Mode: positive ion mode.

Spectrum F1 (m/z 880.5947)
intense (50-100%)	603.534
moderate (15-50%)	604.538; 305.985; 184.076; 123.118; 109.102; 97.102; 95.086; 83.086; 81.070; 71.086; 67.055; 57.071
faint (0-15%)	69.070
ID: Ion formula C45H87NO13P+; adduct and structure open. (p = 0.98). Retention time: 4.7 min.
Peaks: 57.071 C4H9+; 67.055 C5H7+; 69.070 C5H9+; 71.086 C5H11+; 81.070 C6H9+; 83.086 C6H11+; 95.086 C7H11+; 97.102 C7H13+; 109.102 C8H13+; 123.118 C9H15+; 184.076 C12H10NO+; 305.985 C5H9NO12P+; 603.534 C39H71O4+

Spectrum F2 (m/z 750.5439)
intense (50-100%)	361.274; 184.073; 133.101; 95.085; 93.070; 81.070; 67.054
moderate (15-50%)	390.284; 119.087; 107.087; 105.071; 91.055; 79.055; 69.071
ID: Ion formula C43H77NO7P+; adduct and structure open. Class: Glycerophospholipids. (p = 0.96). Retention time: 4.7 min.
Peaks: 67.054 C5H7+; 69.071 C5H9+; 79.055 C6H7+; 81.070 C6H9+; 91.055 C7H7+; 93.070 C7H9+; 95.085 C7H11+; 133.101 C10H13+; 184.073 C5H15NO4P+; 361.274 C23H37O3+

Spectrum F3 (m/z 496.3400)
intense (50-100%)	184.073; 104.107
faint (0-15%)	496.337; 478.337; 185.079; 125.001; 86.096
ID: Fragments are those of a lysophosphatidylcholine. Mass fits LPC 16:0, C24H50NO7P, as [M+H]+. The spectrum gives chain length, not branching or attachment site. Retention time: 4.7 min.
Peaks: 86.096 C5H12N+; 104.107 C5H14NO+; 125.001 C2H6O4P+; 184.073 C5H15NO4P+; 496.337 precursor

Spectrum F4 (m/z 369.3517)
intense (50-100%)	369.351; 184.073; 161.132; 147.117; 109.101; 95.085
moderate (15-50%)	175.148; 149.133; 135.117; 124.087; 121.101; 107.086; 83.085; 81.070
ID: The ion is best explained as C27H45+. Retention time: 4.8 min.
Peaks: 81.070 C6H9+; 83.085 C6H11+; 95.085 C7H11+; 107.086 C8H11+; 109.101 C8H13+; 121.101 C9H13+; 135.117 C10H15+; 147.117 C11H15+; 149.133 C11H17+; 161.132 C12H17+; 175.148 C13H19+; 369.351 precursor

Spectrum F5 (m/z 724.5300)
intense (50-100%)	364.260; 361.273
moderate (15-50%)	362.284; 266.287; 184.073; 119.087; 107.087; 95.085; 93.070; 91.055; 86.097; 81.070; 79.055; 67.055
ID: Ion formula C41H75NO7P+; adduct and structure open. Class: Glycerophospholipids. (p = 0.94). Retention time: 4.8 min.
Peaks: 67.055 C5H7+; 79.055 C6H7+; 81.070 C6H9+; 86.097 C5H12N+; 91.055 C7H7+; 93.070 C7H9+; 95.085 C7H11+; 107.087 C8H11+; 184.073 C5H15NO4P+; 361.273 C23H37O3+; 364.260 C18H39NO4P+

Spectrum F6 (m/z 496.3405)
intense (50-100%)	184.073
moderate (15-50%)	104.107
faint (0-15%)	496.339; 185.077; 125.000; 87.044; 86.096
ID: Fragments are those of a lysophosphatidylcholine. Mass fits LPC 16:0, C24H50NO7P, as [M+H]+. Retention time: 4.9 min.
Peaks: 86.096 C5H12N+; 87.044 C4H7O2+; 104.107 C5H14NO+; 125.000 C2H6O4P+; 184.073 C5H15NO4P+; 496.339 precursor

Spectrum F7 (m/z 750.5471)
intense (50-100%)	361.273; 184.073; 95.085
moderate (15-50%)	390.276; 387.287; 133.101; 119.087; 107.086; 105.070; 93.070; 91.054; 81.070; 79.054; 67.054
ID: Ion formula C43H77NO7P+; adduct and structure open. Class: Glycerophospholipids. (p = 1.00). Retention time: 4.9 min.
Peaks: 67.054 C5H7+; 79.054 C6H7+; 81.070 C6H9+; 91.054 C7H7+; 93.070 C7H9+; 95.085 C7H11+; 105.070 C8H9+; 107.086 C8H11+; 133.101 C10H13+; 184.073 C5H15NO4P+; 361.273 C23H37O3+; 387.287 C25H39O3+; 390.276 C20H41NO4P+

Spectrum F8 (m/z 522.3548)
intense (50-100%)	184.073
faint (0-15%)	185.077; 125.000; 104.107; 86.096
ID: [M+H]+ of LPC 18:1, C26H52NO7P (rule-based lipid annotation). Retention time: 5.0 min.
Peaks: 86.096 C5H12N+; 104.107 C5H14NO+; 125.000 C2H6O4P+; 184.073 C5H15NO4P+

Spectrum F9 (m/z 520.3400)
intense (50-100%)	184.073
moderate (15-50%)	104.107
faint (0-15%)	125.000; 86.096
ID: lysophosphatidylcholine; LPC 18:2; C26H50NO7P; [M+H]+. Retention time: 5.0 min.
Peaks: 86.096 C5H12N+; 104.107 C5H14NO+; 125.000 C2H6O4P+; 184.073 C5H15NO4P+

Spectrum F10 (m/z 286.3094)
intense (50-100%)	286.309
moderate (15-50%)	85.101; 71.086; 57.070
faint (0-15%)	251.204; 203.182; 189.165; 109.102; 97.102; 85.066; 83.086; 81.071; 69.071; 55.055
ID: Ion formula C18H40NO+; adduct and structure open. (p = 1.00). Retention time: 5.0 min.
Peaks: 55.055 C4H7+; 57.070 C4H9+; 69.071 C5H9+; 71.086 C5H11+; 81.071 C6H9+; 83.086 C6H11+; 85.066 C5H9O+; 85.101 C6H13+; 97.102 C7H13+; 109.102 C8H13+; 286.309 precursor

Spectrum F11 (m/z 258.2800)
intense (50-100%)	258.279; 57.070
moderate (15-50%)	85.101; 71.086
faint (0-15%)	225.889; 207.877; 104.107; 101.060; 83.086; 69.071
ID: C16H36NO+; most likely C16H35NO as [M+H]+. No structure assigned. (p = 0.97). Retention time: 5.1 min.
Peaks: 57.070 C4H9+; 69.071 C5H9+; 71.086 C5H11+; 83.086 C6H11+; 85.101 C6H13+; 104.107 C5H14NO+; 258.279 precursor

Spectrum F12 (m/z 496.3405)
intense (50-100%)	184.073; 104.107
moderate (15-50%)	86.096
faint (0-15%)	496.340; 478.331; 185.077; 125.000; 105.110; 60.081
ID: LPC 16:0, C24H50NO7P, [M+H]+; lysophosphatidylcholine by its class-specific fragments. Retention time: 5.1 min.
Peaks: 60.081 C3H10N+; 86.096 C5H12N+; 104.107 C5H14NO+; 125.000 C2H6O4P+; 184.073 C5H15NO4P+; 478.331 C24H49NO6P+ (loss of H2O); 496.340 precursor

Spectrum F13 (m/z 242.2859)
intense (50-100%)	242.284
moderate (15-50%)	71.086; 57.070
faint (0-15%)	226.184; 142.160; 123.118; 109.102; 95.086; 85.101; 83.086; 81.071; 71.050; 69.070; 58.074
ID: Ion formula C16H36N+; adduct and structure open. Class: Organonitrogen compounds. (p = 1.00). Retention time: 5.2 min.
Peaks: 57.070 C4H9+; 69.070 C5H9+; 71.086 C5H11+; 83.086 C6H11+; 85.101 C6H13+; 142.160 C9H20N+; 242.284 precursor

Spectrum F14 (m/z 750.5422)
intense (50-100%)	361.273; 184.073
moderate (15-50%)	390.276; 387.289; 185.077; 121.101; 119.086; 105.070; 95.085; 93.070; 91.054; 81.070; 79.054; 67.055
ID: Ion formula C43H77NO7P+; adduct and structure open. Class: Glycerophospholipids. (p = 0.95). Retention time: 5.3 min.
Peaks: 67.055 C5H7+; 79.054 C6H7+; 81.070 C6H9+; 91.054 C7H7+; 93.070 C7H9+; 95.085 C7H11+; 105.070 C8H9+; 119.086 C9H11+; 121.101 C9H13+; 184.073 C5H15NO4P+; 361.273 C23H37O3+; 387.289 C25H39O3+; 390.276 C20H41NO4P+

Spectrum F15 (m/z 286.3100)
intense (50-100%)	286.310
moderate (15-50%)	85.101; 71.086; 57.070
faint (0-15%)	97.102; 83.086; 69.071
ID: Ion formula C18H40NO+; adduct and structure open. (p = 1.00). Retention time: 5.4 min.
Peaks: 57.070 C4H9+; 69.071 C5H9+; 71.086 C5H11+; 83.086 C6H11+; 85.101 C6H13+; 97.102 C7H13+; 286.310 precursor

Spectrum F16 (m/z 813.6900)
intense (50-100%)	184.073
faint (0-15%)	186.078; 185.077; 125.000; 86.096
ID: Lipid SM 42:2;O2 (C47H93N2O6P, [M+H]+); chains and positions are not fixed. (p = 1.00). Retention time: 5.5 min.
Peaks: 86.096 C5H12N+; 125.000 C2H6O4P+; 184.073 C5H15NO4P+

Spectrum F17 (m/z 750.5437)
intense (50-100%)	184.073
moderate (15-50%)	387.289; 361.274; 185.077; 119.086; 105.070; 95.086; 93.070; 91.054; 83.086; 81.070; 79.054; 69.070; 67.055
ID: Ion formula C43H77NO7P+; adduct and structure open. (p = 0.95). Retention time: 5.6 min.
Peaks: 67.055 C5H7+; 69.070 C5H9+; 79.054 C6H7+; 81.070 C6H9+; 83.086 C6H11+; 91.054 C7H7+; 93.070 C7H9+; 95.086 C7H11+; 105.070 C8H9+; 119.086 C9H11+; 184.073 C5H15NO4P+; 361.274 C23H37O3+; 387.289 C25H39O3+

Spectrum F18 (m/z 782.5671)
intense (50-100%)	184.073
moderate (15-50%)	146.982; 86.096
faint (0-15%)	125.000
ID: Ion formula C42H82NNaO8P+; adduct and structure open. Class: Glycerophospholipids. (p = 0.95). Retention time: 5.7 min.
Peaks: 86.096 C5H12N+; 146.982 C2H5NaO4P+

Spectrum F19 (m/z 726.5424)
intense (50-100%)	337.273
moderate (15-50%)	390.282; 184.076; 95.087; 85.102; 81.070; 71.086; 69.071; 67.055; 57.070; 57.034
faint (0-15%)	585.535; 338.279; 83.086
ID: Ion formula C41H77NO7P+; adduct and structure open. Class: Glycerophospholipids. (p = 0.99). Retention time: 5.8 min.
Peaks: 57.034 C3H5O+; 57.070 C4H9+; 67.055 C5H7+; 69.071 C5H9+; 71.086 C5H11+; 81.070 C6H9+; 83.086 C6H11+; 85.102 C6H13+; 95.087 C7H11+; 184.076 C12H10NO+; 337.273 C21H37O3+; 585.535 C36H74O3P+

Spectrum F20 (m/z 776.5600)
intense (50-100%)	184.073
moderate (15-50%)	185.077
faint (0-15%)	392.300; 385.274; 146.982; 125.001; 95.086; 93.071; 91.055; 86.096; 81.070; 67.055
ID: Ion formula probably C45H79NO7P+. Retention time: 6.1 min.
Peaks: 67.055 C5H7+; 81.070 C6H9+; 86.096 C5H12N+; 91.055 C7H7+; 93.071 C7H9+; 95.086 C7H11+; 184.073 C5H15NO4P+

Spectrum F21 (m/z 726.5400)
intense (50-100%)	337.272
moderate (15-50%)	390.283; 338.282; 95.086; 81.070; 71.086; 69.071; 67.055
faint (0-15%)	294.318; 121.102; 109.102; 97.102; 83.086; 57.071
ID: Ion formula C41H77NO7P+; adduct and structure open. Class: Glycerophospholipids. (p = 1.00). Retention time: 6.2 min.
Peaks: 57.071 C4H9+; 67.055 C5H7+; 69.071 C5H9+; 71.086 C5H11+; 81.070 C6H9+; 83.086 C6H11+; 95.086 C7H11+; 97.102 C7H13+; 109.102 C8H13+; 337.272 C21H37O3+

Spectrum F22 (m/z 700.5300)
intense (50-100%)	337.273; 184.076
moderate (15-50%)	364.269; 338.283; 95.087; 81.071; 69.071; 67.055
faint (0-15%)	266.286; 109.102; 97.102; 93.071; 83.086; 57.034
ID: Ion formula C39H75NO7P+; adduct and structure open. Class: Glycerophospholipids. (p = 1.00). Retention time: 6.2 min.
Peaks: 57.034 C3H5O+; 67.055 C5H7+; 69.071 C5H9+; 81.071 C6H9+; 83.086 C6H11+; 93.071 C7H9+; 97.102 C7H13+; 184.076 C12H10NO+; 337.273 C21H37O3+

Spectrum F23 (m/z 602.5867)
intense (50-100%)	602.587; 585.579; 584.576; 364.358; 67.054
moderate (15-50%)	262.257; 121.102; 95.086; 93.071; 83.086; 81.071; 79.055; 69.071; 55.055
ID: Level 4: C40H76NO2+. Retention time: 6.4 min.
Peaks: 55.055 C4H7+; 67.054 C5H7+; 69.071 C5H9+; 79.055 C6H7+; 81.071 C6H9+; 83.086 C6H11+; 93.071 C7H9+; 95.086 C7H11+; 364.358 C24H46NO+; 584.576 C40H74NO+ (loss of H2O); 602.587 precursor

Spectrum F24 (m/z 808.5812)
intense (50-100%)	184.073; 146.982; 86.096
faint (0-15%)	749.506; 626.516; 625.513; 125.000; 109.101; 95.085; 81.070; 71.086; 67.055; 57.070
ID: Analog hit: PC 34:1 | [M+Na]+ | delta +26.0157 | +C2H2. Ion C44H84NNaO8P+, neutral C44H84NO8P. The link is tentative. Retention time: 6.5 min.
Peaks: 71.086 C5H11+; 81.070 C6H9+; 86.096 C5H12N+; 95.085 C7H11+; 109.101 C8H13+; 146.982 C2H5NaO4P+; 749.506 C41H75NaO8P+ (loss of C3H9N)

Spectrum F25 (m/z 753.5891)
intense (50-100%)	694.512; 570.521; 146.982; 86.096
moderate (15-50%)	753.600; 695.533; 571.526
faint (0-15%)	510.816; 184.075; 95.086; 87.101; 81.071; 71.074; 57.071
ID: Lipid SM 36:1;O2 (C41H83N2O6P, [M+Na]+); chains and positions are not fixed. (p = 0.91). Retention time: 6.5 min.
Peaks: 57.071 C4H9+; 81.071 C6H9+; 86.096 C5H12N+; 95.086 C7H11+; 146.982 C2H5NaO4P+; 184.075 C12H10NO+; 694.512 C38H74NNaO6P+ (loss of C3H9N); 695.533 C39H77NaO6P+ (loss of C2H6N2)

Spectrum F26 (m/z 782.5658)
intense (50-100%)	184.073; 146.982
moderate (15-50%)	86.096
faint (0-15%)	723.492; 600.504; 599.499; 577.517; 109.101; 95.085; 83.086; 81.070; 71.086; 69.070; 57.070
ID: Ion formula probably C42H82NNaO8P+. Class: Glycerophospholipids. (p = 0.64). Retention time: 6.6 min.
Peaks: 57.070 C4H9+; 69.070 C5H9+; 71.086 C5H11+; 81.070 C6H9+; 83.086 C6H11+; 86.096 C5H12N+; 95.085 C7H11+; 109.101 C8H13+; 146.982 C2H5NaO4P+; 599.499 C37H68NaO4+; 723.492 C39H73NaO8P+ (loss of C3H9N)

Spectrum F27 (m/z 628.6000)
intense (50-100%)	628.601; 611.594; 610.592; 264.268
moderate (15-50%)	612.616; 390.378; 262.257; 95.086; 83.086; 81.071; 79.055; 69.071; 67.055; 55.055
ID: Level 3: Cer 18:1;O2/24:2 | C42H79NO3 | [M+H-H2O]+. Retention time: 6.6 min.
Peaks: 55.055 C4H7+; 67.055 C5H7+; 69.071 C5H9+; 79.055 C6H7+; 81.071 C6H9+; 83.086 C6H11+; 95.086 C7H11+; 264.268 C18H34N+; 610.592 C42H76NO+ (loss of H2O); 628.601 precursor

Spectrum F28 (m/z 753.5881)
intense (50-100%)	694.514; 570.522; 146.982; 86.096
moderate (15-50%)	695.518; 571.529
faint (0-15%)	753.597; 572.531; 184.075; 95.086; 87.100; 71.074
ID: Lipid SM 36:1;O2 (C41H83N2O6P, [M+Na]+); chains and positions are not fixed. (p = 0.92). Retention time: 6.7 min.
Peaks: 86.096 C5H12N+; 95.086 C7H11+; 146.982 C2H5NaO4P+; 184.075 C12H10NO+; 694.514 C38H74NNaO6P+ (loss of C3H9N)

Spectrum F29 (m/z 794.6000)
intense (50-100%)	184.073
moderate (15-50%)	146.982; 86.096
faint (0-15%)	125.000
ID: C46H85NO7P+; most likely C46H84NO7P as [M+H]+. No structure assigned. Class: Glycerophospholipids. (p = 0.95). Retention time: 6.7 min.
Peaks: 86.096 C5H12N+; 125.000 C2H6O4P+; 184.073 C5H15NO4P+

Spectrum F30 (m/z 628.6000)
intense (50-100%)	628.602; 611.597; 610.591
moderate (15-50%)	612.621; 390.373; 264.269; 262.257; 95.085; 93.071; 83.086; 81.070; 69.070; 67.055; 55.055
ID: Level 3: Cer 18:1;O2/24:2 | C42H79NO3 | [M+H-H2O]+. Retention time: 6.8 min.
Peaks: 55.055 C4H7+; 67.055 C5H7+; 69.070 C5H9+; 81.070 C6H9+; 83.086 C6H11+; 93.071 C7H9+; 95.085 C7H11+; 264.269 C18H34N+; 390.373 C26H48NO+; 610.591 C42H76NO+ (loss of H2O); 611.597 C42H77NO+•; 628.602 precursor

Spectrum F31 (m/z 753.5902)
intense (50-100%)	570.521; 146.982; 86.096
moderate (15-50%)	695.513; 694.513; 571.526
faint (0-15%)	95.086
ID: Lipid SM 36:1;O2 (C41H83N2O6P, [M+Na]+); chains and positions are not fixed. (p = 0.93). Retention time: 6.8 min.
Peaks: 86.096 C5H12N+; 95.086 C7H11+; 146.982 C2H5NaO4P+; 694.513 C38H74NNaO6P+ (loss of C3H9N); 695.513 C37H73N2NaO6P+ (loss of C4H10)

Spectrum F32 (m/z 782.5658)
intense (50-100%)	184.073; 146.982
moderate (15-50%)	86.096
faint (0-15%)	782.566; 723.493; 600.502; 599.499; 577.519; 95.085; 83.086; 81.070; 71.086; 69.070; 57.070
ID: Ion formula probably C42H82NNaO8P+. Class: Glycerophospholipids. (p = 0.64). Retention time: 6.9 min.
Peaks: 57.070 C4H9+; 69.070 C5H9+; 71.086 C5H11+; 81.070 C6H9+; 83.086 C6H11+; 86.096 C5H12N+; 95.085 C7H11+; 146.982 C2H5NaO4P+; 599.499 C37H68NaO4+; 723.493 C39H73NaO8P+ (loss of C3H9N); 782.566 precursor

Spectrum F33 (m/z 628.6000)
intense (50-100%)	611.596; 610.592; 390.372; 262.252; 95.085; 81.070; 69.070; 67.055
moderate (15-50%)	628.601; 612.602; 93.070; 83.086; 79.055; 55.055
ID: Precursor ion composition C42H78NO2+; no structure assigned. Retention time: 7.0 min.
Peaks: 55.055 C4H7+; 67.055 C5H7+; 69.070 C5H9+; 79.055 C6H7+; 81.070 C6H9+; 83.086 C6H11+; 93.070 C7H9+; 95.085 C7H11+; 262.252 C18H32N+; 390.372 C26H48NO+; 610.592 C42H76NO+ (loss of H2O); 611.596 C42H77NO+•; 628.601 precursor

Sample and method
Instrument: Q Exactive
Study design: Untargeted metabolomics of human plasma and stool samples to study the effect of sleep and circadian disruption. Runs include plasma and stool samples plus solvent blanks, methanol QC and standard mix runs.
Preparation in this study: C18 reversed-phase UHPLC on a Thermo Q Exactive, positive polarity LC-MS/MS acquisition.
Run type: pooled QC
Method: C18 RP-UHPLC, positive mode, Q Exactive
Title: ONR HumanStudy
MassIVE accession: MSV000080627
